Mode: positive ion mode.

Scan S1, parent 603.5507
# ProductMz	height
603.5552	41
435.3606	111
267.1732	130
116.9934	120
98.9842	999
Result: Ion C36H76O4P+, likely [M+H]+ of C36H75O4P; structure open. Class: Organic phosphoric acids and derivatives. Confidence 0.98. Eluted at 483 s.
Peak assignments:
- 435.3606 C24H52O4P+ (C12H24 lost)
- 98.9842 H4O4P+
Possible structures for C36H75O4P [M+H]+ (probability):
- tridodecyl phosphate, CCCCCCCCCCCCOP(=O)(OCCCCCCCCCCCC)OCCCCCCCCCCCC, p=45%
- tris(2-butyloctyl) phosphate, CCCCCCC(CCCC)COP(=O)(OCC(CCCC)CCCCCC)OCC(CCCC)CCCCCC, p=6%
- tris(10-methylundecyl) phosphate, CC(C)CCCCCCCCCOP(=O)(OCCCCCCCCCC(C)C)OCCCCCCCCCC(C)C, p=6%
- tris(2,6,8-trimethylnonyl) phosphate, CC(C)CC(C)CCCC(C)COP(=O)(OCC(C)CCCC(C)CC(C)C)OCC(C)CCCC(C)CC(C)C, p=5%
- something else, p=38%

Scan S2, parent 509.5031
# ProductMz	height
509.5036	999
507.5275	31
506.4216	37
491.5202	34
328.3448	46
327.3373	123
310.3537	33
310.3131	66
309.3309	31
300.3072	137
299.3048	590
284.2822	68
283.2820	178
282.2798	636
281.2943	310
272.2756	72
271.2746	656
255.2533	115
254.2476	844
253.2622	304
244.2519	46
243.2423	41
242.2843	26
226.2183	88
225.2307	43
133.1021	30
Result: Ion C32H65N2O2+, likely [M+H]+ of C32H64N2O2; structure open. Class: Fatty Acyls. Confidence 0.92. Eluted at 517 s.
Peak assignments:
- 509.5036 C32H65N2O2+ precursor
- 327.3373 C20H43N2O+ (C12H22O lost)
- 299.3048 C18H39N2O+
- 282.2798 C18H36NO+
- 281.2943 C18H37N2+
- 271.2746 C16H35N2O+
- 254.2476 C16H32NO+
- 253.2622 C16H33N2+
- 243.2423 C14H31N2O+
Possible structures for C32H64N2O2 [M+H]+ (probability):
- N-[2-(tetradecanoylamino)ethyl]hexadecanamide, CCCCCCCCCCCCCCCC(=O)NCCNC(=O)CCCCCCCCCCCCC, p=50%
- something else, p=50%

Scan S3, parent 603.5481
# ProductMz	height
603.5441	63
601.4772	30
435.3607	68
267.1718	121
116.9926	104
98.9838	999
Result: Ion C36H76O4P+, likely [M+H]+ of C36H75O4P; structure open. Class: Organic phosphoric acids and derivatives. Confidence 0.97. Eluted at 519 s.
Peak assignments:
- 603.5441 C36H76O4P+ precursor
- 435.3607 C24H52O4P+ (C12H24 lost)
- 267.1718 C12H28O4P+
- 98.9838 H4O4P+
Possible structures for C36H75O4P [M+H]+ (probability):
- tridodecyl phosphate, CCCCCCCCCCCCOP(=O)(OCCCCCCCCCCCC)OCCCCCCCCCCCC, p=45%
- tris(2-butyloctyl) phosphate, CCCCCCC(CCCC)COP(=O)(OCC(CCCC)CCCCCC)OCC(CCCC)CCCCCC, p=6%
- tris(10-methylundecyl) phosphate, CC(C)CCCCCCCCCOP(=O)(OCCCCCCCCCC(C)C)OCCCCCCCCCC(C)C, p=6%
- tris(2,6,8-trimethylnonyl) phosphate, CC(C)CC(C)CCCC(C)COP(=O)(OCC(C)CCCC(C)CC(C)C)OCC(C)CCCC(C)CC(C)C, p=5%
- something else, p=38%

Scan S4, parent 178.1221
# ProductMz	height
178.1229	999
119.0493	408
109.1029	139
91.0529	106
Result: The ion is C11H16NO+. Confidence 0.99. Eluted at 729 s.
Peak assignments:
- 178.1229 C11H16NO+ precursor
- 119.0493 C8H7O+ (C3H9N lost)

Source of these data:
Instrument: maXis
Run type: blank
Project: AMG 500 09202016
MassIVE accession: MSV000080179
